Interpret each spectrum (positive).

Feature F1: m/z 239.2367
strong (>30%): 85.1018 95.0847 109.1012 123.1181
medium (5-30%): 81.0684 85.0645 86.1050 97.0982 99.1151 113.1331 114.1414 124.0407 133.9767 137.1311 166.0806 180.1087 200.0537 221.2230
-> The ion is C16H31O+. Estimated probability 0.98. Elutes at 9.9 min.
Annotated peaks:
m/z 137.1311 C10H17+ (loss of C6H14O)
m/z 109.1012 C8H13+ (loss of C8H18O)
m/z 95.0847 C7H11+ (loss of C9H20O)
m/z 85.1018 C6H13+ (loss of C10H18O)
m/z 85.0645 C5H9O+ (loss of C11H22)

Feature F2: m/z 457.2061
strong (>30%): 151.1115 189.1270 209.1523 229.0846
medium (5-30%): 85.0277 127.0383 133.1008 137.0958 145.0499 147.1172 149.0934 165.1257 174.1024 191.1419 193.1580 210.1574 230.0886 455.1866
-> Ion C22H33O10+, likely [M+H]+ of C22H32O10; structure open. Estimated probability 0.94. Elutes at 3.0 min.
Annotated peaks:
m/z 229.0846 C14H13O3+
m/z 209.1523 C13H21O2+
m/z 193.1580 C13H21O+
m/z 191.1419 C13H19O+
m/z 189.1270 C13H17O+
m/z 174.1024 C12H14O+•
m/z 151.1115 C10H15O+
m/z 147.1172 C11H15+
m/z 145.0499 C6H9O4+
m/z 137.0958 C9H13O+
m/z 133.1008 C10H13+
m/z 127.0383 C6H7O3+
m/z 85.0277 C4H5O2+
Possible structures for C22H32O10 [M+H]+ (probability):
CC1=CC(=O)CC(C)(C)C1C=CC(C)OC1OC(COC(=O)CC(=O)O)C(O)C(O)C1O (in silico) (0.19)
not listed (0.81)

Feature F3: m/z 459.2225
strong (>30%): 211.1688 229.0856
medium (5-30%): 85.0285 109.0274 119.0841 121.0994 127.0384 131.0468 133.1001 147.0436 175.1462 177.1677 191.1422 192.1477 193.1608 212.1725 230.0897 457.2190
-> Ion C22H35O10+, likely [M+H]+ of C22H34O10; structure open. Estimated probability 0.92. Elutes at 3.3 min.
Annotated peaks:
m/z 229.0856 C14H13O3+
m/z 211.1688 C13H23O2+
m/z 191.1422 C13H19O+
m/z 147.0436 C9H7O2+
m/z 133.1001 C10H13+
m/z 127.0384 C6H7O3+
m/z 109.0274 C6H5O2+
m/z 85.0285 C4H5O2+

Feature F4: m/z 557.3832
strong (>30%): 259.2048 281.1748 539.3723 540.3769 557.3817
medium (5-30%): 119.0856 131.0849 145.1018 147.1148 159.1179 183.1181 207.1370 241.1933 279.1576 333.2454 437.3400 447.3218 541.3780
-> The ion is C34H53O6+. Estimated probability 0.98. Elutes at 9.0 min.
Annotated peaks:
m/z 557.3817 C34H53O6+ (precursor)
m/z 540.3769 C34H52O5+•
m/z 539.3723 C34H51O5+ (loss of H2O)
m/z 437.3400 C30H45O2+ (loss of C4H8O4)
m/z 281.1748 C16H25O4+
m/z 279.1576 C16H23O4+
m/z 259.2048 C18H27O+
m/z 241.1933 C18H25+
m/z 207.1370 C13H19O2+
m/z 131.0849 C10H11+
m/z 119.0856 C9H11+

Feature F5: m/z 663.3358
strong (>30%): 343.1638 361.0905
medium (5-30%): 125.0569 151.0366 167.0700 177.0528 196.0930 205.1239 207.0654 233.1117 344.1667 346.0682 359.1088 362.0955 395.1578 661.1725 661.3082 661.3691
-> Ion C34H48N4NaO8+, likely [2M+Na]+ of C17H24N2O4; structure open. Likely class: Carboxylic acids and derivatives. This ion alone may not settle the call. Estimated probability 0.93. Elutes at 3.4 min.
Annotated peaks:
m/z 343.1638 C19H23N2O4+
m/z 233.1117 C9H17N2O5+
m/z 177.0528 C8H7N3O2+•
m/z 167.0700 C9H11O3+
m/z 151.0366 C6H8NaO3+
m/z 125.0569 C5H10NaO2+

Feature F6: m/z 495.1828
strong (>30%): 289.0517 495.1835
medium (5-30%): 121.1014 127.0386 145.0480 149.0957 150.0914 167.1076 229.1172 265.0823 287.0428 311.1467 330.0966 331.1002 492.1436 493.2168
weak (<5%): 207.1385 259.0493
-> Ion C22H32NaO11+, likely [M+Na]+ of C22H32O11; structure open. Estimated probability 0.92. Elutes at 2.1 min.
Annotated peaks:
m/z 495.1835 C22H32NaO11+ (precursor)
m/z 311.1467 C16H23O6+ (loss of C6H9NaO5)
m/z 289.0517 C9H14NaO9+
m/z 149.0957 C10H13O+
m/z 127.0386 C6H7O3+
m/z 121.1014 C9H13+

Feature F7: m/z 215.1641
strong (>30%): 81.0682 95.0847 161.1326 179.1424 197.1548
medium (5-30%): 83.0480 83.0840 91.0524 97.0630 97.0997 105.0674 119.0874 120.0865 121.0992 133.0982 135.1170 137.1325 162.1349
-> The ion is C12H23O3+. This ion alone may not settle the call. Estimated probability 0.95. Elutes at 4.3 min.
Annotated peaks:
m/z 179.1424 C12H19O+ (loss of 2 H2O)
m/z 161.1326 C12H17+ (loss of 3 H2O)
m/z 137.1325 C10H17+ (loss of C2H6O3)
m/z 135.1170 C10H15+ (loss of C2H8O3)
m/z 95.0847 C7H11+ (loss of C5H12O3)
m/z 83.0480 C5H7O+ (loss of C7H16O2)

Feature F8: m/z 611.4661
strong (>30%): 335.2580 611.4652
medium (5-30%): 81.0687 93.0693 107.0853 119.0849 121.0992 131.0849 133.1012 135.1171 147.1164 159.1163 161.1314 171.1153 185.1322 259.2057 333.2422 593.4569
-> The ion is C39H63O5+. Estimated probability 0.99. Elutes at 10.3 min.
Annotated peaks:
m/z 611.4652 C39H63O5+ (precursor)
m/z 335.2580 C21H35O3+
m/z 333.2422 C21H33O3+
m/z 259.2057 C18H27O+
m/z 185.1322 C14H17+
m/z 171.1153 C13H15+
m/z 161.1314 C12H17+
m/z 159.1163 C12H15+
m/z 147.1164 C11H15+
m/z 135.1171 C10H15+
m/z 133.1012 C10H13+
m/z 131.0849 C10H11+
m/z 119.0849 C9H11+
m/z 107.0853 C8H11+
m/z 93.0693 C7H9+
m/z 81.0687 C6H9+

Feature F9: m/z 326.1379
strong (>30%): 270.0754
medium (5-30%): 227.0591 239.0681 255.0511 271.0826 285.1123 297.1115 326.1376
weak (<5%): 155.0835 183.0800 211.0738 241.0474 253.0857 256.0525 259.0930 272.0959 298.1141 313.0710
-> The ion is C19H20NO4+. Estimated probability 1.00. Elutes at 6.1 min.
Annotated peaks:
m/z 326.1376 C19H20NO4+ (precursor)
m/z 297.1115 C18H17O4+ (loss of CH3N)
m/z 271.0826 C15H13NO4+•
m/z 270.0754 C15H12NO4+ (loss of C4H8)
m/z 255.0511 C14H9NO4+•
Possible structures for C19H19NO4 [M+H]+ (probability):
Junosine, CC(C)=CCc1c(O)cc2c(c1O)c(=O)c1cccc(O)c1n2C (0.22)
Buxifoliadine C, COc1cc2[nH]c3c(O)cccc3c(=O)c2c(O)c1CC=C(C)C (0.10)
Glycocitrine-I, CC(C)=CCc1c(O)cc(O)c2c(=O)c3cccc(O)c3n(C)c12 (0.06)
not listed (0.62)

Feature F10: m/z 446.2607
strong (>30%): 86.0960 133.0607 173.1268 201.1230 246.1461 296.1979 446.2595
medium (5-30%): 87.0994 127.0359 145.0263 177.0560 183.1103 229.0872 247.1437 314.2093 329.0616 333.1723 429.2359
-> Ion C19H36N5O7+, likely [M+H]+ of C19H35N5O7; structure open. Estimated probability 0.95. Elutes at 1.6 min.
Annotated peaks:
m/z 446.2595 C19H36N5O7+ (precursor)
m/z 314.2093 C18H26N4O+•
m/z 229.0872 C17H11N+•
m/z 201.1230 C9H17N2O3+
m/z 183.1103 C7H13N5O+•
m/z 177.0560 C13H7N+•
m/z 133.0607 C4H9N2O3+
m/z 86.0960 C5H12N+

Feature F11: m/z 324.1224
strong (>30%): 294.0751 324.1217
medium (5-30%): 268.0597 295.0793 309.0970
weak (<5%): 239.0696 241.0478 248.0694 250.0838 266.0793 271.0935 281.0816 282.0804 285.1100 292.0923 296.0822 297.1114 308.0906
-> The ion is C19H18NO4+. Likely class: Quinolines and derivatives. Estimated probability 1.00. Elutes at 6.5 min.
Annotated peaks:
m/z 324.1217 C19H18NO4+ (precursor)
m/z 308.0906 C18H14NO4+ (loss of CH4)
m/z 297.1114 C18H17O4+ (loss of HCN)
m/z 294.0751 C17H12NO4+ (loss of C2H6)
m/z 285.1100 C17H17O4+ (loss of C2HN)
m/z 268.0597 C15H10NO4+ (loss of C4H8)
m/z 266.0793 C16H12NO3+ (loss of C3H6O)
m/z 239.0696 C15H11O3+ (loss of C4H7NO)

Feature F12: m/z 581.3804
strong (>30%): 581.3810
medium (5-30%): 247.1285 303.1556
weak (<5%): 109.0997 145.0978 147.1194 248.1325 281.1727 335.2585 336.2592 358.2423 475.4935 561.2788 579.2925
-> The ion is C34H54NaO6+. This ion alone may not settle the call. Estimated probability 0.94. Elutes at 10.8 min.
Annotated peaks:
m/z 581.3810 C34H54NaO6+ (precursor)
m/z 303.1556 C16H24NaO4+
m/z 281.1727 C16H25O4+
m/z 247.1285 C13H20NaO3+

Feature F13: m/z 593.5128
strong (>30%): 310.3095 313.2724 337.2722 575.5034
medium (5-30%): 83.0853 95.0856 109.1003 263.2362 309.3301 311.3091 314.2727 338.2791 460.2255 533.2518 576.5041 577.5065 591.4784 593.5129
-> Ion C37H69O5+, likely [M+H]+ of C37H68O5; structure open. Likely class: Glycerolipids. Estimated probability 0.93. Elutes at 12.5 min.
Annotated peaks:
m/z 593.5129 C37H69O5+ (precursor)
m/z 575.5034 C37H67O4+ (loss of H2O)
m/z 337.2722 C21H37O3+
m/z 313.2724 C19H37O3+
m/z 263.2362 C18H31O+
m/z 109.1003 C8H13+
m/z 95.0856 C7H11+
m/z 83.0853 C6H11+

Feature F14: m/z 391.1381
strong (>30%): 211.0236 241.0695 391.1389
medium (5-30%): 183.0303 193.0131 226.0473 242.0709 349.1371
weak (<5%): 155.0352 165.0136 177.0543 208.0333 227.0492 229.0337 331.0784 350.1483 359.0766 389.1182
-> Ion C20H23O8+, likely [M+H]+ of C20H22O8; structure open. Estimated probability 0.97. Elutes at 4.5 min.
Annotated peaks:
m/z 391.1389 C20H23O8+ (precursor)
m/z 241.0695 C11H13O6+ (loss of C9H10O2)
m/z 226.0473 C10H10O6+•
m/z 211.0236 C9H7O6+ (loss of C11H16O2)
m/z 193.0131 C9H5O5+ (loss of C11H18O3)
Possible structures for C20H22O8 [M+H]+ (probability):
COc1ccc(C=CC(=O)c2c(O)c(OC)c(OC)c(OC)c2OC)cc1O (0.13)
COc1cc(C2CC(=O)c3c(OC)c(OC)c(OC)c(OC)c3O2)ccc1O (in silico) (0.04)
COc1ccc(C2CC(=O)c3c(OC)c(OC)c(OC)c(OC)c3O2)cc1O (in silico) (0.03)
not listed (0.80)

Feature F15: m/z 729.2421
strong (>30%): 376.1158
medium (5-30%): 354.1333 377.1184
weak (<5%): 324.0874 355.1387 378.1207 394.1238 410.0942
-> The ion is C40H38N2NaO10+. Estimated probability 0.92. Elutes at 6.5 min.
Annotated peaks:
m/z 376.1158 C22H18NO5+
m/z 354.1333 C20H20NO5+

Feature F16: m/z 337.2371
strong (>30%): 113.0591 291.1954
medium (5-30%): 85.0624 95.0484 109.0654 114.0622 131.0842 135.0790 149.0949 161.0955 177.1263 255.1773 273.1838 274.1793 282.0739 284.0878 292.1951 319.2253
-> The ion is C20H33O4+. Estimated probability 0.96. Elutes at 7.1 min.
Annotated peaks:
m/z 319.2253 C20H31O3+ (loss of H2O)
m/z 291.1954 C18H27O3+ (loss of C2H6O)
m/z 273.1838 C18H25O2+ (loss of C2H8O2)
m/z 177.1263 C12H17O+ (loss of C8H16O3)
m/z 161.0955 C11H13O+ (loss of C9H20O3)
m/z 149.0949 C10H13O+ (loss of C10H20O3)
m/z 135.0790 C9H11O+
m/z 131.0842 C10H11+
m/z 113.0591 C6H9O2+
m/z 95.0484 C6H7O+

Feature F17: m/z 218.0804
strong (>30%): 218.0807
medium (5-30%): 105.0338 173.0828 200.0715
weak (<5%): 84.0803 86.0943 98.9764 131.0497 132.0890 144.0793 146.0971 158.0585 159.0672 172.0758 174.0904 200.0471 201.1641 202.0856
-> The ion is C12H12NO3+. Estimated probability 0.98. Elutes at 1.4 min.
Annotated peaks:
m/z 218.0807 C12H12NO3+ (precursor)
m/z 174.0904 C11H12NO+ (loss of CO2)
m/z 173.0828 C11H11NO+•
m/z 172.0758 C11H10NO+ (loss of CH2O2)
m/z 159.0672 C10H9NO+•
m/z 158.0585 C10H8NO+ (loss of C2H4O2)
m/z 144.0793 C10H10N+ (loss of C2H2O3)
m/z 105.0338 C7H5O+ (loss of C5H7NO2)

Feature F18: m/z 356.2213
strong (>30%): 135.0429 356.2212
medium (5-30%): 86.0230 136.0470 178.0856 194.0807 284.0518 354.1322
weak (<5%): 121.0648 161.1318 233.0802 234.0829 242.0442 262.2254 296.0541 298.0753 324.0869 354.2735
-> The ion is C22H30NO3+. Estimated probability 0.93. Elutes at 6.9 min.
Annotated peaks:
m/z 356.2212 C22H30NO3+ (precursor)
m/z 194.0807 C10H12NO3+ (loss of C12H18)
m/z 178.0856 C10H12NO2+ (loss of C12H18O)
m/z 135.0429 C8H7O2+
m/z 121.0648 C8H9O+
m/z 86.0230 C3H4NO2+

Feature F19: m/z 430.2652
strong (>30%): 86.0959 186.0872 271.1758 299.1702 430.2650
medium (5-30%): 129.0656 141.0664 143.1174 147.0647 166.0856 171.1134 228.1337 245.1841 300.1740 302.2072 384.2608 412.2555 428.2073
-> Ion C19H36N5O6+, likely [M+H]+ of C19H35N5O6; structure open. Estimated probability 0.96. Elutes at 2.1 min.
Annotated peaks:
m/z 430.2650 C19H36N5O6+ (precursor)
m/z 412.2555 C19H34N5O5+ (loss of H2O)
m/z 302.2072 C14H28N3O4+ (loss of C5H8N2O2)
m/z 299.1702 C13H23N4O4+ (loss of C6H13NO2)
m/z 271.1758 C12H23N4O3+ (loss of C7H13NO3)
m/z 245.1841 C12H25N2O3+ (loss of C7H11N3O3)
m/z 228.1337 C10H18N3O3+
m/z 186.0872 C7H12N3O3+
m/z 166.0856 C9H12NO2+
m/z 147.0647 C6H11O4+
m/z 143.1174 C7H15N2O+
m/z 129.0656 C5H9N2O2+
m/z 86.0959 C5H12N+

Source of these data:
Species: Citrus sinensis
Instrument: maXis 4G
Preparation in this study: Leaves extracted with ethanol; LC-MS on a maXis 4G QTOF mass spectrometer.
Material: leaf
Extract: ethanol
Method: maXis 4G LC-MS
Project: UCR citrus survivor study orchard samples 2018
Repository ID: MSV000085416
